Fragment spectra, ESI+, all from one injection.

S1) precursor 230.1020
strong (>30%): 69.0702 [C5H9+ loss of C5H7NO5] 134.0449 [C4H8NO4+ loss of C6H8O] 88.0394 [C3H6NO2+ loss of C7H10O3]
medium (5-30%): 97.0649 [C6H9O+ loss of C4H7NO4] 116.0707 [C5H10NO2+ loss of C5H6O3] 72.0811 [C4H10N+ loss of C6H6O5] 212.1282 70.0655 [C4H8N+ loss of C6H8O5] 116.0344 [C4H6NO3+ loss of C6H10O2] 230.1045 [C10H16NO5+ (precursor)] 84.0810 [C5H10N+ loss of C5H6O5] 86.0966 [C5H12N+ loss of C5H4O5] 83.0493 [C5H7O+ loss of C5H9NO4] 130.0864 [C6H12NO2+ loss of C4H4O3] 181.0972 184.0967 [C9H14NO3+ loss of CH2O2] 100.0758 [C5H10NO+ loss of C5H6O4] 212.0919 [C10H14NO4+ loss of H2O] 85.0650 [C5H9O+ loss of C5H7NO4] 74.0240 [C2H4NO2+ loss of C8H12O3] 129.1022 55.0548 [C4H7+ loss of C6H9NO5] 102.0916 [C5H12NO+ loss of C5H4O4] 67.0547 [C5H7+ loss of C5H9NO5]
weak (<5%): 148.0966 [C6H14NO3+ loss of C4H2O2] 85.0285 70.0735 113.0232 166.0862 166.1227 114.0550 115.0754 90.0551 138.0554 73.0651 87.0555
Call: C10H16NO5+; most likely C10H15NO5 as [M+H]+. No structure assigned. Class: Carboxylic acids and derivatives. Confidence 0.97. It comes off at 99 s.
Chance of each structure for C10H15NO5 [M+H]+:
CCCC=CC(=O)NC(CC(=O)O)C(=O)O (in silico): 13%
2-(cyclopentanecarbonylamino)butanedioic acid, O=C(O)CC(NC(=O)C1CCCC1)C(=O)O: 11%
2-[[(E)-4-methylpent-2-enoyl]amino]butanedioic acid, CC(C)C=CC(=O)NC(CC(=O)O)C(=O)O: 3%
not listed: 73%

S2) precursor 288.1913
strong (>30%): 129.1023 [C6H13N2O+ loss of C7H13NO3] 72.0811 [C4H10N+] 86.0965 [C5H12N+]
medium (5-30%): 172.1334 [C9H18NO2+ loss of C4H8N2O2] 143.1180 [C7H15N2O+ loss of C6H11NO3] 157.0974 [C7H13N2O2+ loss of C6H13NO2] 84.0809 [C5H10N+] 154.1228 [C9H16NO+ loss of C4H10N2O3] 70.0655 [C4H8N+] 132.1020 [C6H14NO2+ loss of C7H12N2O2] 200.1282 [C10H18NO3+ loss of C3H8N2O] 171.1129 [C8H15N2O2+ loss of C5H11NO2] 214.1313 182.1176 [C10H16NO2+ loss of C3H10N2O2] 116.0706 [C5H10NO2+ loss of C8H16N2O2] 257.1503 [C12H21N2O4+ loss of CH5N]
weak (<5%): 199.1441 [C10H19N2O2+ loss of C3H7NO2] 118.0863 [C5H12NO2+ loss of C8H14N2O2] 175.1208 83.0492 [C5H7O+] 154.0870 69.0702 175.1054 55.0547 272.1722 97.0649 110.0715 126.0913 84.0445 125.0836 87.0999 102.0914 274.1189 88.0393 98.0964 130.0500
Call: C13H26N3O4+; most likely C13H25N3O4 as [M+H]+. No structure assigned. Confidence 0.96. It comes off at 98 s.
Chance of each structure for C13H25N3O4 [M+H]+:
Gly-Ile-Val, CCC(C)C(NC(=O)CN)C(=O)NC(C(=O)O)C(C)C: 7%
Gly-Val-Ile, CCC(C)C(NC(=O)C(NC(=O)CN)C(C)C)C(=O)O: 6%
not listed: 87%

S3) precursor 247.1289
strong (>30%): 86.0966 [C5H12N+ loss of C5H7NO5] 184.0970 [C9H14NO3+ loss of CH5NO2] 230.1026 [C10H16NO5+ loss of NH3]
medium (5-30%): 166.0864 [C9H12NO2+ loss of CH7NO3] 116.0343 [C4H6NO3+ loss of C6H13NO2] 88.0394 [C3H6NO2+ loss of C7H13NO3] 69.0702 [C5H9+ loss of C5H10N2O5] 201.1235 [C9H17N2O3+ loss of CH2O2] 134.0449 [C4H8NO4+ loss of C6H11NO] 72.0811 [C4H10N+ loss of C6H9NO5] 110.0238 [C5H4NO2+ loss of C5H15NO3] 132.1019 [C6H14NO2+ loss of C4H5NO3] 118.0863 [C5H12NO2+ loss of C5H7NO3] 70.0655 [C4H8N+ loss of C6H11NO5] 130.0862 [C6H12NO2+ loss of C4H7NO3] 85.0649 [C5H9O+ loss of C5H10N2O4] 87.0999 212.0924 [C10H14NO4+ loss of H2O + NH3] 98.0238 [C4H4NO2+ loss of C6H15NO3] 148.0973 [C6H14NO3+ loss of C4H5NO2] 156.1021 [C8H14NO2+ loss of C2H5NO3] 120.0806 [C8H10N+ loss of C2H9NO5] 84.0810 [C5H10N+ loss of C5H9NO5] 74.0238 [C2H4NO2+ loss of C8H15NO3]
weak (<5%): 85.0285 [C4H5O2+ loss of C6H14N2O3] 116.0706 [C5H10NO2+ loss of C5H9NO3] 124.0871 202.1441 124.0396 102.0913 202.1072 84.0446 55.0547 110.0714 97.0650 129.1025
Call: Ion formula C10H19N2O5+; adduct and structure open. Confidence 1.00. It comes off at 93 s.

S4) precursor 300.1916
strong (>30%): 116.0707 [C5H10NO2+ loss of C9H16N2O2] 89.0598 86.0965 [C5H12N+] 157.1337 [C8H17N2O+ loss of C6H9NO3] 70.0654 [C4H8N+] 133.0860
medium (5-30%): 283.1750 72.0811 [C4H10N+] 126.0914 [C7H12NO+ loss of C7H14N2O3] 148.0607 [C5H10NO4+ loss of C9H16N2] 84.0445 [C4H6NO+] 185.1286 [C9H17N2O2+ loss of C5H9NO2] 197.1288 [C10H17N2O2+ loss of C4H9NO2] 177.1125 84.0809 [C5H10N+] 130.0499 [C5H8NO3+ loss of C9H18N2O] 112.0758 [C6H10NO+ loss of C8H16N2O3] 143.1182 [C7H15N2O+ loss of C7H11NO3] 97.0649 [C6H9O+] 154.0862 [C8H12NO2+ loss of C6H14N2O2] 129.1023 [C6H13N2O+ loss of C8H13NO3]
weak (<5%): 225.1588 [C12H21N2O2+ loss of C2H5NO2] 102.0552 [C4H8NO2+ loss of C10H18N2O2] 182.1175 171.1135 85.0651 187.1089 207.1503 117.0745 83.0495 300.1917 [C14H26N3O4+ (precursor)] 114.0918 239.1501 229.1566 110.0718 69.0704
Call: C14H26N3O4+; most likely C14H25N3O4 as [M+H]+. No structure assigned. Class: Carboxylic acids and derivatives. Confidence 0.95. It comes off at 87 s.
Chance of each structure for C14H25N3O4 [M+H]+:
Ala-Ile-Pro, CCC(C)C(NC(=O)C(C)N)C(=O)N1CCCC1C(=O)O: 7%
Leu-Ala-Pro, CC(C)CC(N)C(=O)NC(C)C(=O)N1CCCC1C(=O)O: 7%
Ala-Leu-Pro, CC(C)CC(NC(=O)C(C)N)C(=O)N1CCCC1C(=O)O: 3%
Ile-Ala-Pro, CCC(C)C(N)C(=O)NC(C)C(=O)N1CCCC1C(=O)O: 3%
not listed: 80%

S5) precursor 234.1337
strong (>30%): 120.0656 [C4H10NO3+ loss of C6H10O2] 74.0603 [C3H8NO+ loss of C7H12O4] 102.0550 [C4H8NO2+ loss of C6H12O3]
medium (5-30%): 188.1283 [C9H18NO3+ loss of CH2O2] 86.0965 [C5H12N+ loss of C5H8O5] 56.0500 [C3H6N+ loss of C7H14O5] 102.0916 [C5H12NO+ loss of C5H8O4] 216.1230 [C10H18NO4+ loss of H2O] 70.0654 [C4H8N+ loss of C6H12O5] 72.0812 [C4H10N+ loss of C6H10O5] 234.1305 69.0702 [C5H9+ loss of C5H11NO5] 159.1132 84.0446 [C4H6NO+ loss of C6H14O4] 84.0809 [C5H10N+ loss of C5H10O5]
weak (<5%): 84.9598 170.1173 [C9H16NO2+ loss of CH2O2 + H2O] 100.0758 141.1024 132.1020 115.0215 110.0716 71.0496 172.1329 56.9653 113.0710 133.0661 55.0548 121.0692 198.1127 126.0918 174.1273 123.0919 57.0340 97.0651 105.0699
Call: C10H20NO5+; most likely C10H19NO5 as [M+H]+. No structure assigned. Class: Carboxylic acids and derivatives. Confidence 0.93. It comes off at 97 s.
Chance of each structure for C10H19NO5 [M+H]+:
CC(O)C(NC(=O)CCCCCO)C(=O)O (in silico): 11%
CCCC(O)CC(=O)NC(C(=O)O)C(C)O (in silico): 5%
not listed: 84%

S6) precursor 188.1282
strong (>30%): 138.0914 [C8H12NO+ loss of CH6O2] 170.1176 [C9H16NO2+ loss of H2O] 156.1021 [C8H14NO2+ loss of CH4O] 110.0965 [C7H12N+ loss of C2H6O3]
medium (5-30%): 140.1070 [C8H14NO+ loss of CH4O2] 110.0602 [C6H8NO+ loss of C3H10O2] 95.0855 [C7H11+ loss of C2H7NO3] 69.0702 [C5H9+ loss of C4H9NO3] 96.0808 [C6H10N+ loss of C3H8O3] 83.0857 [C6H11+ loss of C3H7NO3] 96.0444 [C5H6NO+ loss of C4H12O2] 70.0654 [C4H8N+ loss of C5H10O3]
weak (<5%): 82.0653 [C5H8N+ loss of C4H10O3] 146.0602 142.0863 [C7H12NO2+ loss of C2H6O] 97.0649 [C6H9O+ loss of C3H9NO2] 72.0811 160.0757 55.0547 139.0947 86.0965 139.0754 128.0708 93.0699 126.0913 171.1212 84.0810 56.9654 157.1052 111.0998 97.0523 188.1273 [C9H18NO3+ (precursor)] 120.0810 98.0603 113.0964 69.0341
Call: Ion formula C9H18NO3+; adduct and structure open. Confidence 1.00. It comes off at 104 s.

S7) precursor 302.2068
strong (>30%): 86.0966 [C5H12N+] 143.1181 [C7H15N2O+ loss of C7H13NO3] 72.0811 [C4H10N+] 157.1338 [C8H17N2O+ loss of C6H11NO3]
medium (5-30%): 185.1286 [C9H17N2O2+ loss of C5H11NO2] 171.1130 [C8H15N2O2+ loss of C6H13NO2] 70.0655 [C4H8N+] 189.1235 [C8H17N2O3+ loss of C6H11NO] 118.0864 [C5H12NO2+ loss of C9H16N2O2] 116.0707 [C5H10NO2+ loss of C9H18N2O2] 132.1022 [C6H14NO2+ loss of C8H14N2O2]
weak (<5%): 84.0810 [C5H10N+] 69.0703 [C5H9+] 87.0999 231.1705 126.0914 148.0967 230.1868 144.1220 84.0448 74.0603 100.0760 130.0864 102.0914 187.1077 85.0651 129.1026 158.1370 55.0547 188.0702 110.0712 186.1312 205.0972 130.0497 203.1397 172.1161
Call: C14H28N3O4+; most likely C14H27N3O4 as [M+H]+. No structure assigned. Confidence 0.98. It comes off at 100 s.

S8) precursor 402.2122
strong (>30%): 202.1075 [C9H16NO4+] 402.2130 [C19H32NO8+ (precursor)]
medium (5-30%): 123.1169 [C9H15+] 145.0497 [C6H9O4+] 86.0966 [C5H12N+] 70.0654 [C4H8N+] 84.0810 [C5H10N+] 81.0701 [C6H9+] 72.0811 [C4H10N+]
weak (<5%): 162.0760 [C6H12NO4+] 102.0913 [C5H12NO+] 203.1107 187.1083 156.0767 129.1024 228.1228 116.0708 110.0714 229.1547 84.0445 58.0656 130.0866 175.1199 74.0603 184.1332 101.0235 284.1853 85.0649 89.0598 147.0767 103.0390 99.0441 201.1233 102.0550 143.1178 67.0546
Call: C19H32NO8+; most likely C19H31NO8 as [M+H]+. No structure assigned. Class: Carboxylic acids and derivatives. Confidence 0.94. It comes off at 96 s.
Chance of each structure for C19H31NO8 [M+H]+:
CC1(C)CC(OC(=O)CCC(=O)O)CC(C)(C)N1CCOC(=O)CCC(=O)O (in silico): 22%
not listed: 78%

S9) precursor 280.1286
strong (>30%): 120.0809 [C8H10N+ phenylalanine immonium] 200.0707 [C12H10NO2+ loss of CH8N2O2] 175.0868 [C10H11N2O+ loss of C3H7NO3] 246.0759 87.0554 [C3H7N2O+ loss of C10H11NO3] 166.0864 [C9H12NO2+ loss of C4H6N2O2] 221.0923 [C11H13N2O3+ loss of C2H5NO] 177.1022 [C10H13N2O+ loss of C3H5NO3]
medium (5-30%): 84.0810 [C5H10N+ loss of C8H8N2O4] 263.1031 [C13H15N2O4+ loss of NH3] 70.0291 [C3H4NO+] 86.0966 [C5H12N+ loss of C8H6N2O4] 91.0543 [C7H7+ benzyl/tropylium] 120.0576 72.0811 [C4H10N+] 234.1239 [C12H16N3O2+ loss of CH2O2] 102.0552 131.0493 [C9H7O+ loss of C4H11N3O3] 105.0370 70.0654 [C4H8N+] 245.0935 [C13H13N2O3+ loss of H2O + NH3] 129.1028 172.0768 147.0448 217.0980 [C12H13N2O2+ loss of CH5NO2] 85.0653 61.0114 88.0397 148.0611 130.0654 [C9H8N+ loss of C4H10N2O4] 130.0502 182.0613 130.0871 [C6H12NO2+ loss of C7H6N2O2] 130.1234 228.0671 149.0602 [C9H9O2+ loss of C4H9N3O2]
Call: asparaginyl-phenylalanine, C13H17N3O4, [M+H]+, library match (level 2). SMILES NC(=O)CC(N)C(=O)NC(Cc1ccccc1)C(=O)O. Class: Organic acids and derivatives > Carboxylic acids and derivatives. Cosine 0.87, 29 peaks. It comes off at 55 s.

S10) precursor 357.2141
strong (>30%): 70.0655 [C4H8N+] 116.0706 [C5H10NO2+] 86.0965 [C5H12N+] 187.1079 [C8H15N2O3+ loss of C8H14N2O2] 197.1288 [C10H17N2O2+ loss of C6H12N2O3] 214.1552 [C10H20N3O2+ loss of C6H9NO3] 196.1446 [C10H18N3O+ loss of C6H11NO4] 129.1022 [C6H13N2O+]
medium (5-30%): 84.0810 [C5H10N+] 129.0657 [C5H9N2O2+] 84.0445 [C4H6NO+] 224.1397 [C11H18N3O2+ loss of C5H11NO3] 72.0811 [C4H10N+] 242.1501 [C11H20N3O3+ loss of C5H9NO2] 132.1021 [C6H14NO2+] 181.0967 [C9H13N2O2+ loss of C7H16N2O3] 143.1178 [C7H15N2O+] 169.1336 [C9H17N2O+ loss of C7H12N2O4] 209.0921 [C10H13N2O3+ loss of C6H16N2O2] 211.1082 [C10H15N2O3+ loss of C6H14N2O2] 130.0498 [C5H8NO3+] 83.0492 [C5H7O+] 229.1548 [C11H21N2O3+ loss of C5H8N2O2] 100.0756 [C5H10NO+] 130.0862 [C6H12NO2+] 225.1228 [C11H17N2O3+ loss of C5H12N2O2] 83.0605 [C4H7N2+] 112.0758 [C6H10NO+] 156.0769 [C6H10N3O2+] 147.0767 [C5H11N2O3+] 196.1076 [C9H14N3O2+ loss of C7H15NO3] 133.0612 [C4H9N2O3+] 339.2036 [C16H27N4O4+ loss of H2O] 215.1403 [C10H19N2O3+ loss of C6H10N2O2]
weak (<5%): 101.0707 [C4H9N2O+] 85.0649
Call: C16H29N4O5+; most likely C16H28N4O5 as [M+H]+. No structure assigned. Class: Carboxylic acids and derivatives. Confidence 0.97. It comes off at 81 s.
Chance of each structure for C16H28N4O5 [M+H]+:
Gln-Ile-Pro, CCC(C)C(NC(=O)C(N)CCC(N)=O)C(=O)N1CCCC1C(=O)O: 14%
Gln-Leu-Pro, CC(C)CC(NC(=O)C(N)CCC(N)=O)C(=O)N1CCCC1C(=O)O: 8%
not listed: 78%

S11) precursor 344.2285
strong (>30%): 89.0598 [C4H9O2+] 133.0860 [C6H13O3+] 72.0811 327.2014 [C14H31O8+ loss of NH3]
medium (5-30%): 86.0965 177.1123 [C8H17O4+ loss of C6H17NO4] 70.0654 84.0809 129.1022 97.0649 [C6H9O+] 214.1187 116.0707
weak (<5%): 168.1385 [C10H18NO+ loss of C4H16O7] 130.0502 126.1278 122.0713 74.0604 130.0865 283.1752 87.0441 86.0602 84.0444 186.1238 169.0973 147.0768 239.1493 87.0555 100.0758 69.0702 88.0395 133.0608 246.1455 132.1022 229.1181 110.0712 183.1126
Call: Ion formula C14H34NO8+; adduct and structure open. Class: Organooxygen compounds. Confidence 1.00. It comes off at 101 s.

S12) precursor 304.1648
strong (>30%): 72.0811 [C4H10N+ valine immonium] 188.0706 [C11H10NO2+ loss of C5H12N2O] 205.0974 [C11H13N2O2+ loss of C5H9NO]
medium (5-30%): 159.0918 [C10H11N2+ tryptophan immonium] 287.1383 [C16H19N2O3+ loss of NH3] 304.1640 [C16H22N3O3+ (precursor)] 144.0809 [C10H10N+ loss of C6H12N2O3] 146.0600 [C9H8NO+ loss of C7H14N2O2] 86.0965 [C5H12N+] 132.0808 [C9H10N+ loss of C7H12N2O3] 70.0655 [C4H8N+] 170.0602 [C11H8NO+ loss of C5H14N2O2] 127.0865 [C6H11N2O+ loss of C10H11NO2] 55.0547 [C4H7+]
weak (<5%): 84.0810 [C5H10N+] 130.0651 [C9H8N+ indolylmethyl (quinolinium)] 189.0742 142.0865 116.0706 [C5H10NO2+ loss of C11H12N2O] 158.1176 206.1010 98.0965 73.0844 143.1181 [C7H15N2O+ loss of C9H7NO2] 58.0656 120.0809 [C8H10N+ loss of C8H12N2O3] 74.0604 [C3H8NO+] 160.1203 120.0655 144.1215 172.1166 132.1016 244.1684 171.1128 258.1599 [C15H20N3O+ loss of CH2O2] 84.0446 [C4H6NO+]
Call: Val-trp, C16H21N3O3, [M+H]+, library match (level 2). SMILES c1(CC(NC(=O)C(N)C(C)C)C(=O)O)c[nH]c2ccccc12. Belongs to Organic acids and derivatives / Carboxylic acids and derivatives. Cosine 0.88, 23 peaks. It comes off at 104 s.

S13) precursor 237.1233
strong (>30%): 166.0865 [C9H12NO2+ loss of C3H5NO] 120.0809 [C8H10N+ loss of C4H7NO3]
medium (5-30%): 102.0914 [C5H12NO+ loss of C7H5NO2] 237.1233 [C12H17N2O3+ (precursor)] 191.1180 [C11H15N2O+ loss of CH2O2]
weak (<5%): 167.0899 160.1335 121.0844 72.0811 129.1021 149.0600 131.0491 86.0965 84.0810 88.0760 161.1409 103.0946
Call: C12H17N2O3+; most likely C12H16N2O3 as [M+H]+. No structure assigned. Class: Carboxylic acids and derivatives. Confidence 0.98. It comes off at 60 s.
Chance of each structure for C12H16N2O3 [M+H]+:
Ala-phe, CC(N)C(=O)NC(Cc1ccccc1)C(=O)O: 30%
not listed: 70%

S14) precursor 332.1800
strong (>30%): 86.0966 [C5H12N+] 187.1080 [C8H15N2O3+ loss of C6H11NO3] 72.0811 [C4H10N+]
medium (5-30%): 132.1020 [C6H14NO2+] 173.0923 [C7H13N2O3+ loss of C7H13NO3] 199.1806 [C11H23N2O+ loss of C3H3NO5] 102.0551 [C4H8NO2+] 155.0816 [C7H11N2O2+ loss of C7H15NO4] 201.0871 [C8H13N2O4+ loss of C6H13NO2] 84.0810 [C5H10N+] 129.1025 [C6H13N2O+] 185.1651 [C10H21N2O+ loss of C4H5NO5] 70.0655 [C4H8N+] 130.0865 [C6H12NO2+] 84.0447 [C4H6NO+] 215.1032 [C9H15N2O4+ loss of C5H11NO2] 158.1179 [C8H16NO2+ loss of C6H10N2O4] 227.1760 [C12H23N2O2+ loss of C2H3NO4] 183.0769 [C8H11N2O3+ loss of C6H15NO3] 147.1131 [C6H15N2O2+ loss of C8H11NO4] 219.1352 [C9H19N2O4+ loss of C5H7NO2] 102.0914 [C5H12NO+]
weak (<5%): 203.1389 [C9H19N2O3+ loss of C5H7NO3] 127.0868 [C6H11N2O+] 116.0707 [C5H10NO2+] 142.0864 [C7H12NO2+ loss of C7H14N2O4] 130.0502 243.1342 85.0650 213.1600 69.0704 148.0605 129.0660 87.0999 114.0917 169.0980
Call: C14H26N3O6+; most likely C14H25N3O6 as [M+H]+. No structure assigned. Confidence 0.96. It comes off at 60 s.

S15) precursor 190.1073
strong (>30%): 76.0396 [C2H6NO2+ loss of C6H10O2] 90.0550 [C3H8NO2+ loss of C5H8O2] 144.1021 [C7H14NO2+ loss of CH2O2] 72.0811 [C4H10N+ loss of C4H6O4] 102.0913 [C5H12NO+ loss of C3H4O3]
medium (5-30%): 173.0629 121.9662 73.0651 [C4H9O+ loss of C4H7NO3] 69.0703 [C5H9+ loss of C3H7NO4] 167.9771 139.9824 162.0553 55.0547 [C4H7+ loss of C4H9NO4] 84.0809 [C5H10N+ loss of C3H6O4] 115.0391 [C5H7O3+ loss of C3H9NO] 81.0336 [C5H5O+ loss of C3H11NO3] 116.9663
weak (<5%): 97.0648 [C6H9O+ loss of C2H7NO3] 95.0604 149.0232 56.9654 86.0967 190.1089 [C8H16NO4+ (precursor)] 95.0856 73.0287 163.0863 120.0803 87.0443 71.0493 118.0864 87.0804 93.0699 143.0811 69.0337 127.0983 70.0655
Call: Ion formula C8H16NO4+; adduct and structure open. Class: Carboxylic acids and derivatives. Confidence 1.00. It comes off at 84 s.

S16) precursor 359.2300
strong (>30%): 86.0965 [C5H12N+]
medium (5-30%): 72.0811 [C4H10N+] 199.1807 [C11H23N2O+ loss of C5H8N2O4] 185.1650 [C10H21N2O+ loss of C6H10N2O4] 70.0655 [C4H8N+] 102.0914 [C5H12NO+] 245.1130 [C10H17N2O5+ loss of C6H14N2] 84.0809 [C5H10N+] 129.1023 [C6H13N2O+] 213.1598 [C11H21N2O2+ loss of C5H10N2O3] 260.1127 [C9H16N4O5+•] 133.0609 [C4H9N2O3+] 227.1754 [C12H23N2O2+ loss of C4H8N2O3] 116.0707 [C5H10NO2+] 148.0967 [C6H14NO3+] 175.1188 [C6H15N4O2+ loss of C10H16O3]
weak (<5%): 171.1134 [C8H15N2O2+ loss of C8H16N2O3] 143.1180 [C7H15N2O+] 189.1236 [C8H17N2O3+ loss of C8H14N2O2] 246.1163 246.1457 148.0605 87.0998 220.0816 123.1167 158.1174 130.0865 211.1447 184.0970 289.1870 203.0548 83.0493 84.0444 158.0923 115.0868 69.0702
Call: C16H31N4O5+; most likely C16H30N4O5 as [M+H]+. No structure assigned. Class: Polypeptides. Confidence 0.95. It comes off at 53 s.

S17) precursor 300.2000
strong (>30%): 116.0707 89.0598 [C4H9O2+] 133.0860 [C6H13O3+ loss of C6H17NO4] 86.0965 157.1337 70.0654 283.1747 [C12H27O7+ loss of NH3]
medium (5-30%): 177.1122 185.1286 72.0811 126.0914 84.0808
weak (<5%): 84.0445 197.1286 148.0605 130.0500 112.0753 114.0915 117.0742 182.1180 239.1484 184.0969 187.1077 102.0550 97.0648 195.1228 154.0863 143.1181 69.0702 284.1785 107.0705 83.0492 129.1024 90.0631 85.0649 110.0712
Call: Ion formula C12H30NO7+; adduct and structure open. Class: Organooxygen compounds. Confidence 0.99. It comes off at 89 s.

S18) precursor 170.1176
strong (>30%): 170.1176 [C9H16NO2+ (precursor)] 138.0914 [C8H12NO+ loss of CH4O] 110.0601 [C6H8NO+ loss of C3H8O] 95.0856 [C7H11+ loss of C2H5NO2] 140.1070 [C8H14NO+ loss of CH2O] 110.0965 [C7H12N+ loss of C2H4O2] 97.0649 [C6H9O+ loss of C3H7NO]
medium (5-30%): 85.0649 [C5H9O+ loss of C4H7NO] 72.0811 [C4H10N+ loss of C5H6O2] 69.0702 [C5H9+ loss of C4H7NO2] 88.9527 89.0711 93.0700 [C7H9+ loss of C2H7NO2] 107.0856 [C8H11+ loss of CH5NO2] 55.0547 [C4H7+ loss of C5H9NO2] 128.0705 [C6H10NO2+ loss of C3H6] 111.0804 [C7H11O+ loss of C2H5NO] 67.0545 [C5H7+ loss of C4H9NO2] 112.0758 [C6H10NO+ loss of C3H6O] 72.0447 [C3H6NO+ loss of C6H10O] 127.1121 [C8H15O+ loss of HNCO] 56.9652 152.1071 [C9H14NO+ loss of H2O] 146.9614 83.0855 [C6H11+ loss of C3H5NO2] 86.0965 [C5H12N+ loss of C4H4O2] 128.9506 96.0443 [C5H6NO+ loss of C4H10O] 71.0494 [C4H7O+ loss of C5H9NO] 70.0653 [C4H8N+ loss of C5H8O2] 125.0960 [C8H13O+ loss of CH3NO] 81.0698 [C6H9+ loss of C3H7NO2] 109.0646 [C7H9O+ loss of C2H7NO] 123.0802 [C8H11O+ loss of CH5NO] 109.1011 [C8H13+ loss of CH3NO2] 153.0910 [C9H13O2+ loss of NH3]
Call: Ion formula C9H16NO2+; adduct and structure open. Confidence 1.00. It comes off at 104 s.

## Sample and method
Source given for the study: environmental samples
Mass spectrometer: Q Exactive
Preparation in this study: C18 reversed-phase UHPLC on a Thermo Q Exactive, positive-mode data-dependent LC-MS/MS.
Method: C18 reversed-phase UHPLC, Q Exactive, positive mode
Project: EMP 500 Metabolomics
